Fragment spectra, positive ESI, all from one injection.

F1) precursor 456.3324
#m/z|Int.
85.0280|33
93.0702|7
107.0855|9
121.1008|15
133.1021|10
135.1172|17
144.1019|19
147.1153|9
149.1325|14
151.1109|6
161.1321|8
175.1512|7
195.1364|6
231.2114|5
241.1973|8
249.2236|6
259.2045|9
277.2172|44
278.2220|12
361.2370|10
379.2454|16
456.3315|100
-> Lipid: CAR 18:2;O2 (C25H45NO6, [M+H]+). Eluted at 5.5 min.
Fragment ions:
- m/z 85.0280 C4H5O2+
- m/z 93.0702 C7H9+
- m/z 107.0855 C8H11+
- m/z 121.1008 C9H13+
- m/z 133.1021 C10H13+
- m/z 135.1172 C10H15+
- m/z 144.1019 C7H14NO2+
- m/z 149.1325 C11H17+
- m/z 151.1109 C10H15O+
- m/z 161.1321 C12H17+
- m/z 195.1364 C12H19O2+
- m/z 231.2114 C17H27+
- m/z 277.2172 C18H29O2+ loss of C7H17NO4
- m/z 361.2370 C22H33O4+ loss of C3H13NO2
- m/z 379.2454 C22H35O5+ loss of C3H11NO
- m/z 456.3315 C25H46NO6+ precursor

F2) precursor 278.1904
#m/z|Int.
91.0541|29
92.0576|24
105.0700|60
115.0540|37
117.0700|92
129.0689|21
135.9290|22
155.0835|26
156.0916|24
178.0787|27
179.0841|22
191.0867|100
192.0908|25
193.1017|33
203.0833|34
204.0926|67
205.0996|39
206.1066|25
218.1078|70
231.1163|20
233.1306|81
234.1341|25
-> The ion is C20H24N+. Class: Dibenzocycloheptenes. Estimated probability 1.00. Eluted at 13.7 min.
Fragment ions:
- m/z 91.0541 C7H7+ loss of C13H17N
- m/z 105.0700 C8H9+ loss of C12H15N
- m/z 115.0540 C9H7+ loss of C11H17N
- m/z 117.0700 C9H9+ loss of C11H15N
- m/z 129.0689 C10H9+ loss of C10H15N
- m/z 179.0841 C14H11+ loss of C6H13N
- m/z 191.0867 C15H11+ loss of C5H13N
- m/z 193.1017 C15H13+ loss of C5H11N
- m/z 205.0996 C16H13+ loss of C4H11N
- m/z 233.1306 C18H17+ loss of C2H7N

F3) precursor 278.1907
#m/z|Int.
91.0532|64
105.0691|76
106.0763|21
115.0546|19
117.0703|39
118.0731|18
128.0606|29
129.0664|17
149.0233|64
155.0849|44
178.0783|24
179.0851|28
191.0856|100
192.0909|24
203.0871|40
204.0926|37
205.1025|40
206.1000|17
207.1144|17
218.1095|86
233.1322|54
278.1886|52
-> The ion is C20H24N+. Class: Dibenzocycloheptenes. Estimated probability 1.00. Eluted at 7.6 min.
Fragment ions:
- m/z 91.0532 C7H7+ loss of C13H17N
- m/z 105.0691 C8H9+ loss of C12H15N
- m/z 115.0546 C9H7+ loss of C11H17N
- m/z 117.0703 C9H9+ loss of C11H15N
- m/z 155.0849 C12H11+ loss of C8H13N
- m/z 179.0851 C14H11+ loss of C6H13N
- m/z 191.0856 C15H11+ loss of C5H13N
- m/z 205.1025 C16H13+ loss of C4H11N
- m/z 233.1322 C18H17+ loss of C2H7N
- m/z 278.1886 C20H24N+ precursor

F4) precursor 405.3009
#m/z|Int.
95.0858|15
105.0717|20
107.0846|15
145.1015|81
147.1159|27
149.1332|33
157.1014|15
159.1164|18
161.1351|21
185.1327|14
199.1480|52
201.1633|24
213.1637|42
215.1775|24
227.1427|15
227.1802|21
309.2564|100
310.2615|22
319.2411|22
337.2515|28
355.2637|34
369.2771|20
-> Level 3: C25H40O4 | [M+H]+ | methyl (3alpha)-3-hydroxy-12-oxocholan-24-oate or isomer | COC(=O)CCC(C)C1CCC2C3CCC4CC(O)CCC4(C)C3CC(=O)C12C. (Lipids and lipid-like molecules / Steroids and steroid derivatives). Eluted at 6.7 min.
Fragment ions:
- m/z 95.0858 C7H11+
- m/z 107.0846 C8H11+
- m/z 145.1015 C11H13+
- m/z 147.1159 C11H15+
- m/z 149.1332 C11H17+
- m/z 157.1014 C12H13+
- m/z 159.1164 C12H15+
- m/z 185.1327 C14H17+
- m/z 199.1480 C15H19+
- m/z 201.1633 C15H21+
- m/z 213.1637 C16H21+ loss of C9H20O4
- m/z 215.1775 C16H23+ loss of C9H18O4
- m/z 227.1802 C17H23+ loss of C8H18O4
- m/z 309.2564 C23H33+ loss of C2H8O4
- m/z 319.2411 C24H31+ loss of CH10O4
- m/z 337.2515 C24H33O+ loss of CH8O3
- m/z 355.2637 C24H35O2+ loss of CH6O2
- m/z 369.2771 C25H37O2+ loss of 2 H2O

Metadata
Organism or sample type: Mus musculus
Acquired on: maXis
Study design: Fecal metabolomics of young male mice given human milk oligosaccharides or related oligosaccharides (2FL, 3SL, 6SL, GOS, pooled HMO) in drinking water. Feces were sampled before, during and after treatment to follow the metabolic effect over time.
Treatment: drinking water only (control)
Time: day after treatment: d10
Treatment stage: Post-treatment
Method: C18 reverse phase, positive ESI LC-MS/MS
Material: feces
Repository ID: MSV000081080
